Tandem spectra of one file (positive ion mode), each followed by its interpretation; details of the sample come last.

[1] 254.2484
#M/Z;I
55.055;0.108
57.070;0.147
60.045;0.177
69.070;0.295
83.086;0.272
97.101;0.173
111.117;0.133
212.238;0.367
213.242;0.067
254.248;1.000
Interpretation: Ion C16H32NO+, likely [M+H]+ of C16H31NO; structure open. Observed at 7.7 min.
Annotated peaks: 55.055 = C4H7+ (C12H25NO lost); 57.070 = C4H9+ (C12H23NO lost); 60.045 = C2H6NO+ (C14H26 lost); 69.070 = C5H9+ (C11H23NO lost); 83.086 = C6H11+ (C10H21NO lost); 97.101 = C7H13+ (C9H19NO lost); 111.117 = C8H15+ (C8H17NO lost); 212.238 = C14H30N+ (C2H2O lost); 254.248 = C16H32NO+ (precursor)

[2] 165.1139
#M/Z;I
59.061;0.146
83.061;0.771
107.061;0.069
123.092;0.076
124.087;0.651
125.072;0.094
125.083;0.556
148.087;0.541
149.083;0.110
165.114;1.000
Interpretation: Ion formula C8H13N4+; adduct and structure open. Observed at 7.7 min.
Annotated peaks: 59.061 = C2H7N2+ (C6H6N2 lost); 83.061 = C4H7N2+ (C4H6N2 lost); 107.061 = C6H7N2+ (C2H6N2 lost); 123.092 = C7H11N2+ (CH2N2 lost); 124.087 = C6H10N3+ (C2H3N lost); 125.083 = C5H9N4+ (C3H4 lost); 148.087 = C8H10N3+ (NH3 lost); 149.083 = C7H9N4+ (CH4 lost); 165.114 = C8H13N4+ (precursor)

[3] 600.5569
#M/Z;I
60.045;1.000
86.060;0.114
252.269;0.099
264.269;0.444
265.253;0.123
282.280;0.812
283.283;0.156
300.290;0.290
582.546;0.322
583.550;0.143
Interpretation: Ion formula C36H74NO5+; adduct and structure open. Observed at 7.5 min.
Annotated peaks: 60.045 = C2H6NO+; 86.060 = C4H8NO+; 252.269 = C17H34N+; 264.269 = C18H34N+; 265.253 = C18H33O+; 282.280 = C18H36NO+; 300.290 = C18H38NO2+; 582.546 = C36H72NO4+ (H2O lost)

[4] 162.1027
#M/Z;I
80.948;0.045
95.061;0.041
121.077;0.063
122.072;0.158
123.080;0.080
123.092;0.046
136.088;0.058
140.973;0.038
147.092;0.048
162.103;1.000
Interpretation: Ion formula probably C9H12N3+. Observed at 7.7 min.
Annotated peaks: 95.061 = C5H7N2+ (C4H5N lost); 121.077 = C7H9N2+ (C2H3N lost); 122.072 = C6H8N3+ (C3H4 lost); 123.080 = C6H9N3+•; 123.092 = C7H11N2+ (C2HN lost); 136.088 = C7H10N3+ (C2H2 lost); 162.103 = C9H12N3+ (precursor)

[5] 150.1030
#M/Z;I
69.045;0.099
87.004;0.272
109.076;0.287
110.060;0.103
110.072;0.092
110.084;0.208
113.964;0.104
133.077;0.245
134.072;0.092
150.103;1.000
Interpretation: Ion formula C8H12N3+; adduct and structure open. Observed at 7.7 min.
Annotated peaks: 69.045 = C3H5N2+ (C5H7N lost); 109.076 = C6H9N2+ (C2H3N lost); 110.072 = C5H8N3+ (C3H4 lost); 133.077 = C8H9N2+ (NH3 lost); 134.072 = C7H8N3+ (CH4 lost); 150.103 = C8H12N3+ (precursor)

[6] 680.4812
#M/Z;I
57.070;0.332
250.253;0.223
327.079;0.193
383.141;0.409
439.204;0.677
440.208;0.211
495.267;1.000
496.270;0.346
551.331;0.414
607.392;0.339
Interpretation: Ion formula C42H67NO4P+; adduct and structure open. Likely class: Organic phosphoric acids and derivatives. Observed at 7.6 min.
Annotated peaks: 57.070 = C4H9+; 250.253 = C17H32N+; 327.079 = C18H16O4P+; 383.141 = C22H24O4P+; 439.204 = C26H32O4P+; 495.267 = C30H40O4P+ (C12H27N lost); 551.331 = C34H48O4P+ (C8H19N lost); 607.392 = C38H56O4P+ (C4H11N lost)

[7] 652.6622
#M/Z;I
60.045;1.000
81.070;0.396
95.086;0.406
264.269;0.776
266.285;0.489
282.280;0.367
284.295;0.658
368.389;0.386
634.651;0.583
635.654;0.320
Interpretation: Lipid Cer 42:0;O2 (C42H85NO3, [M+H]+); chains and positions are not fixed. Observed at 7.6 min.
Annotated peaks: 60.045 = C2H6NO+; 81.070 = C6H9+; 95.086 = C7H11+; 264.269 = C18H34N+; 266.285 = C18H36N+; 282.280 = C18H36NO+; 284.295 = C18H38NO+; 368.389 = C24H50NO+; 634.651 = C42H84NO2+ (H2O lost)

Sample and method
Organism: Mus musculus
Instrument: Q-Exactive
Study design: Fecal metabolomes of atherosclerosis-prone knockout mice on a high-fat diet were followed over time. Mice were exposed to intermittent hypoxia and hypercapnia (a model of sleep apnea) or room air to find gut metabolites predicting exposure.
Sample: material: feces
Project: assorted dataset
Repository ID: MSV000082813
